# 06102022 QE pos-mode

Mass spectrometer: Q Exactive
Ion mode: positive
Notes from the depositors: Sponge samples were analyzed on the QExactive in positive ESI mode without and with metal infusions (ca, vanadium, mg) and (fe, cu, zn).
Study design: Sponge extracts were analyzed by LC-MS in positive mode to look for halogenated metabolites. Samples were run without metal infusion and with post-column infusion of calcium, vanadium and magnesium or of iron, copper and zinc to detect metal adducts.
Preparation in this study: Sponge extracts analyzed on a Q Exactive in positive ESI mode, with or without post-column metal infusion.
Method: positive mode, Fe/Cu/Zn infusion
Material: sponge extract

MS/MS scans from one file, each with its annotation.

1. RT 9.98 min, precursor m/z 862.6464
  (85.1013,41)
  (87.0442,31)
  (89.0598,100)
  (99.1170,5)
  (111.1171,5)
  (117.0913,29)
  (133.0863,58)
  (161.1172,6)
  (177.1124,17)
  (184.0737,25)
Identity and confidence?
Ion C43H92NO15+, likely [M+NH4]+ of C43H88O15; structure open.
Chance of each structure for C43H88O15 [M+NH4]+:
CCCCCCCCCCCCCCCOCCOCCOCCOCCOCCOCCOCCOCCOCCOCCOCCOCCOCCOCCO: 19%
CCCCCCCCCCCCCOCC(C)OCC(C)OCCOCCOCCOCCOCCOCCOCCOCCOCCOCCOCCOCCO (in silico): 5%
none of these: 76%
Peak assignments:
85.1013 C6H13+
87.0442 C4H7O2+
89.0598 C4H9O2+
99.1170 C7H15+
111.1171 C8H15+
117.0913 C6H13O2+
133.0863 C6H13O3+
161.1172 C8H17O3+
177.1124 C8H17O4+
184.0737 C9H12O4+•

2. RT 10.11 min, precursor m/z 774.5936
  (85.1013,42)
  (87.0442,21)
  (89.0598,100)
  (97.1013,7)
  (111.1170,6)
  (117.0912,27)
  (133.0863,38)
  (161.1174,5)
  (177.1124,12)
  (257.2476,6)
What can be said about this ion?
Ion C39H84NO13+, likely [M+NH4]+ of C39H80O13; structure open. Class: Organooxygen compounds.
Chance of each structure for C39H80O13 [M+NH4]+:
CCCCCCCCCCCCCCCOCCOCCOCCOCCOCCOCCOCCOCCOCCOCCOCCOCCO: 49%
none of these: 51%
Peak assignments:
85.1013 C6H13+
87.0442 C4H7O2+
89.0598 C4H9O2+
97.1013 C7H13+
111.1170 C8H15+
117.0912 C6H13O2+
133.0863 C6H13O3+
161.1174 C8H17O3+
177.1124 C8H17O4+
257.2476 C16H33O2+

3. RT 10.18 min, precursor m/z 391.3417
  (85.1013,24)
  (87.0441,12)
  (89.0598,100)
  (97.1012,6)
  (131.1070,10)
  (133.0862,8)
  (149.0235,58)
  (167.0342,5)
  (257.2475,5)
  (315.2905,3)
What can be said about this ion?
Ion C22H47O5+, likely [M+H]+ of C22H46O5; structure open.
Chance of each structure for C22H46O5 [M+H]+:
CCCCCCCCCCCCOCCOCCOCC(C)OCC(C)O (in silico): 13%
CCCCCCCCCCCCOCC(C)OCC(C)OCCOCCO: 11%
none of these: 76%
Peak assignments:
85.1013 C6H13+
87.0441 C4H7O2+
97.1012 C7H13+
131.1070 C7H15O2+
257.2475 C16H33O2+

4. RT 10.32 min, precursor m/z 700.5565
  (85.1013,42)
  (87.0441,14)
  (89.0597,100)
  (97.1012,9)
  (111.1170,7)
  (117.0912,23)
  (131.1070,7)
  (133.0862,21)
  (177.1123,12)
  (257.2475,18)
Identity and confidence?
Ion C36H78NO11+, likely [M+NH4]+ of C36H74O11; structure open.
Chance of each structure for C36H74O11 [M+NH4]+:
CCCCCCCCCCCCCCCCOCCOCCOCCOCCOCCOCCOCCOCCOCCOCCO: 50%
none of these: 50%
Peak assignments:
85.1013 C6H13+
87.0441 C4H7O2+
89.0597 C4H9O2+
97.1012 C7H13+
111.1170 C8H15+
117.0912 C6H13O2+
131.1070 C7H15O2+
133.0862 C6H13O3+
177.1123 C8H17O4+
257.2475 C16H33O2+

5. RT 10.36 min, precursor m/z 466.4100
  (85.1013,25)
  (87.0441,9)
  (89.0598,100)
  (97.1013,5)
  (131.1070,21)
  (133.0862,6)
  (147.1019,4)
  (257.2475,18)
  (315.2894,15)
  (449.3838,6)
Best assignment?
Ion C25H56NO6+, likely [M+NH4]+ of C25H52O6; structure open.
Chance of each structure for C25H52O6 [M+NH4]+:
CCCCCCCCCCCCOCCOCCOCC(C)OCC(C)OCC(C)O (in silico): 11%
CCCCCCCCCCCCOCC(C)OCC(C)OCC(C)OCCOCCO: 6%
none of these: 83%
Peak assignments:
85.1013 C6H13+
87.0441 C4H7O2+
97.1013 C7H13+
131.1070 C7H15O2+
449.3838 C25H53O6+ (loss of NH3)

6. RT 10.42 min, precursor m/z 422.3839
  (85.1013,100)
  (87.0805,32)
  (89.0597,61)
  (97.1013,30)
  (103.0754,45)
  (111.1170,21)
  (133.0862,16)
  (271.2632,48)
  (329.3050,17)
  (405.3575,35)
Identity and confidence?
Ion C23H52NO5+, likely [M+NH4]+ of C23H48O5; structure open.
Chance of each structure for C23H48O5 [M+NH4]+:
CCCCCCCCCCCCOCCOCC(C)OCC(C)OCC(C)O (in silico): 17%
none of these: 83%
Peak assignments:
85.1013 C6H13+
87.0805 C5H11O+
97.1013 C7H13+
103.0754 C5H11O2+
111.1170 C8H15+
329.3050 C20H41O3+ (loss of C3H11NO2)
405.3575 C23H49O5+ (loss of NH3)

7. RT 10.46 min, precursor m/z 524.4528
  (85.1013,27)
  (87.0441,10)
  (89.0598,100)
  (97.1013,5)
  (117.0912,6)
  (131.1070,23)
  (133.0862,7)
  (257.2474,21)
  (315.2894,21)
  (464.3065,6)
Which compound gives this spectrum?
Ion C28H62NO7+, likely [M+NH4]+ of C28H58O7; structure open.
Peak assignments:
85.1013 C6H13+
87.0441 C4H7O2+
97.1013 C7H13+
117.0912 C6H13O2+
131.1070 C7H15O2+
257.2474 C16H33O2+

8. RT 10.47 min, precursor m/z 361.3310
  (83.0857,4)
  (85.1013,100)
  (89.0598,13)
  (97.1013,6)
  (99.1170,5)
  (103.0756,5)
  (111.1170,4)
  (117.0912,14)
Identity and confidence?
Ion C21H45O4+, likely [M+H]+ of C21H44O4; structure open.
Chance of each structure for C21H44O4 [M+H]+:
2-[2-(2-pentadecoxyethoxy)ethoxy]ethanol, CCCCCCCCCCCCCCCOCCOCCOCCO: 17%
1-[1-(1-dodecoxypropan-2-yloxy)propan-2-yloxy]propan-2-ol, CCCCCCCCCCCCOCC(C)OCC(C)OCC(C)O: 3%
none of these: 80%
Peak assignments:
83.0857 C6H11+
85.1013 C6H13+
97.1013 C7H13+
99.1170 C7H15+
103.0756 C5H11O2+
117.0912 C6H13O2+

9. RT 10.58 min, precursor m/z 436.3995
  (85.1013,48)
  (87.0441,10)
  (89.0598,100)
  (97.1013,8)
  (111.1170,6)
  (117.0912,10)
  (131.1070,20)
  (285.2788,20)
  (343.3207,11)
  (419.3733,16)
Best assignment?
Ion C24H54NO5+, likely [M+NH4]+ of C24H50O5; structure open.
Chance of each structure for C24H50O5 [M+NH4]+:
CCCCCCCCCCCCCCOCC(C)OCC(C)OCCOCCO: 32%
none of these: 68%
Peak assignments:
85.1013 C6H13+
87.0441 C4H7O2+
97.1013 C7H13+
111.1170 C8H15+
117.0912 C6H13O2+
131.1070 C7H15O2+
343.3207 C21H43O3+ (loss of C3H11NO2)
419.3733 C24H51O5+ (loss of NH3)

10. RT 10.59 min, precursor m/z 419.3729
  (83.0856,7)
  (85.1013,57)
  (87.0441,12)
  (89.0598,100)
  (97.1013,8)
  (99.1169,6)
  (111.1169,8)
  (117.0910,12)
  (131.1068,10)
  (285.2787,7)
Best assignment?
Ion C24H51O5+, likely [M+H]+ of C24H50O5; structure open.
Chance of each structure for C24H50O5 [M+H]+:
CCCCCCCCCCCCOCC(C)OCC(C)OCC(C)OCC(C)O: 24%
CCCCCCCCCCCCCCOCC(C)OCC(C)OCCOCCO: 16%
none of these: 60%
Peak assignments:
83.0856 C6H11+
85.1013 C6H13+
87.0441 C4H7O2+
97.1013 C7H13+
99.1169 C7H15+
111.1169 C8H15+
117.0910 C6H13O2+
131.1068 C7H15O2+
285.2787 C18H37O2+

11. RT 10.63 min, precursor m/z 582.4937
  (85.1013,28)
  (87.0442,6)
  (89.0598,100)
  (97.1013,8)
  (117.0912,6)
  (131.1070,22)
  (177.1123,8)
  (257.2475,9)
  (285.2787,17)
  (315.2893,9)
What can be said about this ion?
Ion C31H68NO8+, likely [M+NH4]+ of C31H64O8; structure open.
Peak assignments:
85.1013 C6H13+
87.0442 C4H7O2+
97.1013 C7H13+
117.0912 C6H13O2+
131.1070 C7H15O2+
257.2475 C16H33O2+
285.2787 C18H37O2+
315.2893 C19H39O3+

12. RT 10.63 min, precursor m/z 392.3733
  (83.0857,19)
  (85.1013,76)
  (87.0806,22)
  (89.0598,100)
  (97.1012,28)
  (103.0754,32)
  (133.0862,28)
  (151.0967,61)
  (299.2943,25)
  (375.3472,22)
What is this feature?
Ion C22H50NO4+, likely [M+NH4]+ of C22H46O4; structure open.
Chance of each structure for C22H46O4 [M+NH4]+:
2-[2-(2-hexadecoxyethoxy)ethoxy]ethanol, CCCCCCCCCCCCCCCCOCCOCCOCCO: 46%
none of these: 54%
Peak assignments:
83.0857 C6H11+
85.1013 C6H13+
87.0806 C5H11O+
97.1012 C7H13+
103.0754 C5H11O2+
151.0967 C6H15O4+
299.2943 C19H39O2+ (loss of C3H11NO2)
375.3472 C22H47O4+ (loss of NH3)

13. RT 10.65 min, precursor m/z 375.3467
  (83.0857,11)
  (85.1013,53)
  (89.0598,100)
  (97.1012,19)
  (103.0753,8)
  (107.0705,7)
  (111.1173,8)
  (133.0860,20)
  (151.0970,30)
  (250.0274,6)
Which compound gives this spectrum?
The ion is C22H47O4+. Class: Organooxygen compounds. Possibly an in-source product of 12.
Peak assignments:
83.0857 C6H11+
85.1013 C6H13+
97.1012 C7H13+
103.0753 C5H11O2+
107.0705 C4H11O3+
111.1173 C8H15+
151.0970 C6H15O4+

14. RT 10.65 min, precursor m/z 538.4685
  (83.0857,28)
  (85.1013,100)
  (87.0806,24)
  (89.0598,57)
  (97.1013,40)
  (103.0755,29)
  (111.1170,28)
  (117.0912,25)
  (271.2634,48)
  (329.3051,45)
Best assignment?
Ion C29H64NO7+, likely [M+NH4]+ of C29H60O7; structure open.
Peak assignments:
83.0857 C6H11+
85.1013 C6H13+
87.0806 C5H11O+
97.1013 C7H13+
103.0755 C5H11O2+
111.1170 C8H15+
117.0912 C6H13O2+
271.2634 C17H35O2+

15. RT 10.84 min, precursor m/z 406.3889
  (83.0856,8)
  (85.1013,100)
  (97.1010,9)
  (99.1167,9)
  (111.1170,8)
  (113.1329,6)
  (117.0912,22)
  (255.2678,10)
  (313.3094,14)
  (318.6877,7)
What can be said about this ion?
Ion C23H52NO4+, likely [M+NH4]+ of C23H48O4; structure open.
Chance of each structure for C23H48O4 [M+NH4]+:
CCCCCCCCCCCCCCOCC(C)OCC(C)OCC(C)O: 23%
2-[2-(2-tetradecoxypropoxy)propoxy]propan-1-ol, CCCCCCCCCCCCCCOC(C)COC(C)COC(C)CO: 3%
none of these: 74%
Peak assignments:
83.0856 C6H11+
85.1013 C6H13+
97.1010 C7H13+
99.1167 C7H15+
111.1170 C8H15+
113.1329 C8H17+
117.0912 C6H13O2+
313.3094 C20H41O2+ (loss of C3H11NO2)

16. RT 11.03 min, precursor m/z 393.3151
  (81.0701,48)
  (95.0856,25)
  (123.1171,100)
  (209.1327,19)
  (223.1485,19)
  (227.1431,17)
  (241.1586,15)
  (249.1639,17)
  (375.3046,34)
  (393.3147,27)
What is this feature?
The ion is C28H41O+.
Peak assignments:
81.0701 C6H9+
95.0856 C7H11+
123.1171 C9H15+
209.1327 C16H17+
223.1485 C17H19+
227.1431 C16H19O+
241.1586 C17H21O+
249.1639 C19H21+
375.3046 C28H39+ (loss of H2O)
393.3147 precursor

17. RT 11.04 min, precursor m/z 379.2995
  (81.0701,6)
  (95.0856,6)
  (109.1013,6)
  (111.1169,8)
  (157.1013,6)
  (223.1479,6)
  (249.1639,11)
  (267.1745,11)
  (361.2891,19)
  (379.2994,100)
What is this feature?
Tentative composition C27H39O+.
Peak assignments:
81.0701 C6H9+
95.0856 C7H11+
109.1013 C8H13+
111.1169 C8H15+
157.1013 C12H13+
223.1479 C17H19+
249.1639 C19H21+
267.1745 C19H23O+
361.2891 C27H37+ (loss of H2O)
379.2994 precursor

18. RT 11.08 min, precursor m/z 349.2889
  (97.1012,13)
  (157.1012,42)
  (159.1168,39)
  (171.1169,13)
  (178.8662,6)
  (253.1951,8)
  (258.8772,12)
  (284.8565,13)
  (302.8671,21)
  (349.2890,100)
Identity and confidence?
The ion is C26H37+. This ion alone may not settle the call.
Peak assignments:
97.1012 C7H13+
157.1012 C12H13+
159.1168 C12H15+
171.1169 C13H15+
253.1951 C19H25+ (loss of C7H12)
349.2890 precursor

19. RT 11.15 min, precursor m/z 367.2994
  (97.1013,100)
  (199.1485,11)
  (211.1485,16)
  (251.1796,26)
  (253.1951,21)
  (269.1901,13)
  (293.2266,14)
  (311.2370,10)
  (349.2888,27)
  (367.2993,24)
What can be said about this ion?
The ion is C26H39O+. Class: Steroids and steroid derivatives.
Peak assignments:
97.1013 C7H13+
199.1485 C15H19+
211.1485 C16H19+
251.1796 C19H23+
253.1951 C19H25+
269.1901 C19H25O+ (loss of C7H14)
293.2266 C22H29+ (loss of C4H10O)
311.2370 C22H31O+ (loss of C4H8)
349.2888 C26H37+ (loss of H2O)
367.2993 precursor

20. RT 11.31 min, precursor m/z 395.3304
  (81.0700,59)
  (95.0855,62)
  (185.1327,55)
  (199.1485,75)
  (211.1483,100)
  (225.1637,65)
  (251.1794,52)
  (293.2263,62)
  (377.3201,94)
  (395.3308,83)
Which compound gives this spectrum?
The ion is C28H43O+.
Peak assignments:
81.0700 C6H9+
95.0855 C7H11+
185.1327 C14H17+
199.1485 C15H19+
211.1483 C16H19+
225.1637 C17H21+
251.1794 C19H23+
293.2263 C22H29+
377.3201 C28H41+ (loss of H2O)
395.3308 precursor

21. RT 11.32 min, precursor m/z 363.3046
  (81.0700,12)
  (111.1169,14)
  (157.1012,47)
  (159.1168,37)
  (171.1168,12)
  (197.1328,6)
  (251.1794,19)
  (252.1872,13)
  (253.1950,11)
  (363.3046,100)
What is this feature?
Tentative composition C27H39+.
Peak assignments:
81.0700 C6H9+
111.1169 C8H15+
157.1012 C12H13+
159.1168 C12H15+
171.1168 C13H15+
197.1328 C15H17+
251.1794 C19H23+
252.1872 C19H24+•
253.1950 C19H25+
363.3046 precursor

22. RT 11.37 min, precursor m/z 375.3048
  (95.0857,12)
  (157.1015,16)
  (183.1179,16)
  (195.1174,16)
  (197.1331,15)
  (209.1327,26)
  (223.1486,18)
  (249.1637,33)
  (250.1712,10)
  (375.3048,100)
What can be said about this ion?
The ion is C28H39+. This ion alone may not settle the call.
Peak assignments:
95.0857 C7H11+
157.1015 C12H13+
183.1179 C14H15+
195.1174 C15H15+
197.1331 C15H17+
209.1327 C16H17+
223.1486 C17H19+
249.1637 C19H21+
250.1712 C19H22+•
375.3048 precursor

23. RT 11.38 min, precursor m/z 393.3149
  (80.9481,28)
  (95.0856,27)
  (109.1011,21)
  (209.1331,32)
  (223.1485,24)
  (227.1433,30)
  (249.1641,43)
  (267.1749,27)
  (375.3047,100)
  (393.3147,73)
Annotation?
The ion is C28H41O+.
Peak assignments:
95.0856 C7H11+
109.1011 C8H13+
209.1331 C16H17+
223.1485 C17H19+
227.1433 C16H19O+
249.1641 C19H21+
267.1749 C19H23O+
375.3047 C28H39+ (loss of H2O)
393.3147 precursor

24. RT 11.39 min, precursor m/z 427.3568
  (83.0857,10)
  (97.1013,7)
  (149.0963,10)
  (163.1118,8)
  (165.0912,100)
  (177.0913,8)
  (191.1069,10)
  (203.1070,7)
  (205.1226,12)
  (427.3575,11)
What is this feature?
The ion is C29H47O2+.
Peak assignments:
83.0857 C6H11+
97.1013 C7H13+
149.0963 C10H13O+
163.1118 C11H15O+
165.0912 C10H13O2+
177.0913 C11H13O2+
191.1069 C12H15O2+
203.1070 C13H15O2+
205.1226 C13H17O2+
427.3575 precursor

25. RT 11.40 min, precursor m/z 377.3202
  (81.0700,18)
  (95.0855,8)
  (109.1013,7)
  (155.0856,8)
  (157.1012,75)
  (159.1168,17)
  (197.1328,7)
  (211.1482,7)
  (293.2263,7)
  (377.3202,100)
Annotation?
The ion is C28H41+. Class: Steroids and steroid derivatives.
Peak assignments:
81.0700 C6H9+
95.0855 C7H11+
109.1013 C8H13+
155.0856 C12H11+
157.1012 C12H13+
159.1168 C12H15+
197.1328 C15H17+
211.1482 C16H19+
293.2263 C22H29+ (loss of C6H12)
377.3202 precursor

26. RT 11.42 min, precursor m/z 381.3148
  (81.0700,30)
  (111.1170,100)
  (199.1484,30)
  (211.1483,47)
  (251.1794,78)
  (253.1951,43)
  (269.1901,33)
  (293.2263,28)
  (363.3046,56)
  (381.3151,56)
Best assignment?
The ion is C27H41O+. Class: Steroids and steroid derivatives.
Peak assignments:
81.0700 C6H9+
111.1170 C8H15+
199.1484 C15H19+
211.1483 C16H19+
251.1794 C19H23+
253.1951 C19H25+
269.1901 C19H25O+
293.2263 C22H29+ (loss of C5H12O)
363.3046 C27H39+ (loss of H2O)
381.3151 precursor

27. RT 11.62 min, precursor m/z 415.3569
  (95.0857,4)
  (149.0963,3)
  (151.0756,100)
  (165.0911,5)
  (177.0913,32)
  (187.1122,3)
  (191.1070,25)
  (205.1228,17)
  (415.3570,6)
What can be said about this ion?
Tentative composition C28H47O2+. Class: Prenol lipids.
Peak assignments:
151.0756 C9H11O2+
165.0911 C10H13O2+
177.0913 C11H13O2+
191.1070 C12H15O2+
205.1228 C13H17O2+
415.3570 precursor

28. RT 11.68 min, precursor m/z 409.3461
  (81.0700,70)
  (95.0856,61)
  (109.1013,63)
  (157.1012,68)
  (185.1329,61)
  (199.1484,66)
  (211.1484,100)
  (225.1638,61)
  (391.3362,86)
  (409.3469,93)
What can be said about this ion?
Tentative composition C29H45O+. Class: Steroids and steroid derivatives.
Peak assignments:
81.0700 C6H9+
95.0856 C7H11+
109.1013 C8H13+
157.1012 C12H13+
185.1329 C14H17+
199.1484 C15H19+
211.1484 C16H19+
225.1638 C17H21+
391.3362 C29H43+ (loss of H2O)
409.3469 precursor

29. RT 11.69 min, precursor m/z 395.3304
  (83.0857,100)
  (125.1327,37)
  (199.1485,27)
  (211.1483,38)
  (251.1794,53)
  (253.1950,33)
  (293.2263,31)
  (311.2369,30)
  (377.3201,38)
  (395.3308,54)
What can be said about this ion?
The ion is C28H43O+.
Chance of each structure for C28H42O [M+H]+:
CC(C)C(C)C=CC(C)C1CC=C2C3=C(CCC21C)C1(C)CCC(O)CC1=CC3: 20%
none of these: 80%
Peak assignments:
83.0857 C6H11+
125.1327 C9H17+
199.1485 C15H19+
211.1483 C16H19+
251.1794 C19H23+
253.1950 C19H25+
293.2263 C22H29+
311.2369 C22H31O+ (loss of C6H12)
377.3201 C28H41+ (loss of H2O)
395.3308 precursor

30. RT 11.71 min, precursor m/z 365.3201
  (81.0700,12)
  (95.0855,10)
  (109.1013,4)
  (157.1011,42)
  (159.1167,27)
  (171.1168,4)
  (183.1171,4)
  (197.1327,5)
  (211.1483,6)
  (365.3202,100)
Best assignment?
Tentative composition C27H41+.
Peak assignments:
81.0700 C6H9+
95.0855 C7H11+
109.1013 C8H13+
157.1011 C12H13+
159.1167 C12H15+
171.1168 C13H15+
183.1171 C14H15+
197.1327 C15H17+
211.1483 C16H19+
365.3202 precursor
